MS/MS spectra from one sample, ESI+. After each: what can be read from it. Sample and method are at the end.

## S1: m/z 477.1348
**Major (> 15 %)** 254.056 282.049 315.086 [C17H15O6+] 316.089
**Minor (≤ 15 %)** 255.059 300.063 301.067 374.213 477.139 [C23H25O11+ (precursor)]
[M+H]+ of C23H24O11: linaroside, COc1ccc(-c2cc(=O)c3c(O)c(OC)c(OC4OC(CO)C(O)C(O)C4O)cc3o2)cc1, or an isomer much like it. tR 2.5 min.

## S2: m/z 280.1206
**Major (> 15 %)** 148.060 196.065 [C7H10N5S+ loss of C5H8O]
**Minor (≤ 15 %)** 121.051 [C5H5N4+] 123.067 [C5H7N4+] 149.064 164.013 181.043 [C8H9N2OS+ loss of C4H9N3] 197.068 262.113 [C12H16N5S+ loss of H2O] 280.124 [C12H18N5OS+ (precursor)]
C12H18N5OS+; most likely C12H17N5OS as [M+H]+. No structure assigned. Class: Imidazopyrimidines. tR 2.5 min.

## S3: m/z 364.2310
**Major (> 15 %)** 97.065 [C6H9O+] 111.044 [C6H7O2+] 121.101 [C9H13+] 209.188 [C14H25O+] 237.181 255.196 [C15H27O3+] 256.201 265.180 [C16H25O3+ loss of CH9NO4] 283.190 [C16H27O4+ loss of CH7NO3] 293.170
[M+NH4]+ of C17H30O7: 3-Hydroxytetradecane-1,3,4-tricarboxylate, CCCCCCCCCCC(C(=O)O)C(O)(CCC(=O)O)C(=O)O, or an isomer much like it. tR 3.3 min.
Candidates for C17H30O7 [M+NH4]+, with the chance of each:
  3-Hydroxytetradecane-1,3,4-tricarboxylate, CCCCCCCCCCC(C(=O)O)C(O)(CCC(=O)O)C(=O)O: 1.00
  something else: 0.00

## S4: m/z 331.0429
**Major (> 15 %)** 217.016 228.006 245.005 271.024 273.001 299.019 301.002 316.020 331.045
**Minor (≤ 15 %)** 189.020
C16H11O8+; most likely C16H10O8 as [M+H]+. No structure assigned. tR 2.2 min.

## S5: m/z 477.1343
**Major (> 15 %)** 254.057 282.052 315.086 [C17H15O6+]
**Minor (≤ 15 %)** 283.054 300.061 316.088
[M+H]+ of C23H24O11: linaroside, COc1ccc(-c2cc(=O)c3c(O)c(OC)c(OC4OC(CO)C(O)C(O)C4O)cc3o2)cc1, or an isomer much like it. tR 2.5 min.

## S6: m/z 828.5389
**Major (> 15 %)** 125.095 [C8H13O+] 139.113 [C9H15O+] 181.121 [C11H17O2+] 199.133 [C11H19O3+] 397.259 [C22H37O6+] 828.541 [C44H78NO13+ (precursor)]
**Minor (≤ 15 %)** 107.084 [C8H11+] 143.068 200.134 415.268
C44H78NO13+; most likely C44H74O13 as [M+NH4]+. No structure assigned. tR 4.7 min.

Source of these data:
Acquired on: Maxis II HD Bruker q-TOF
Study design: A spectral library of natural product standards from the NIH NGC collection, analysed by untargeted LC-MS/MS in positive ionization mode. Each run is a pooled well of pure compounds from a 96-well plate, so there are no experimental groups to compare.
Run type: standard
Study: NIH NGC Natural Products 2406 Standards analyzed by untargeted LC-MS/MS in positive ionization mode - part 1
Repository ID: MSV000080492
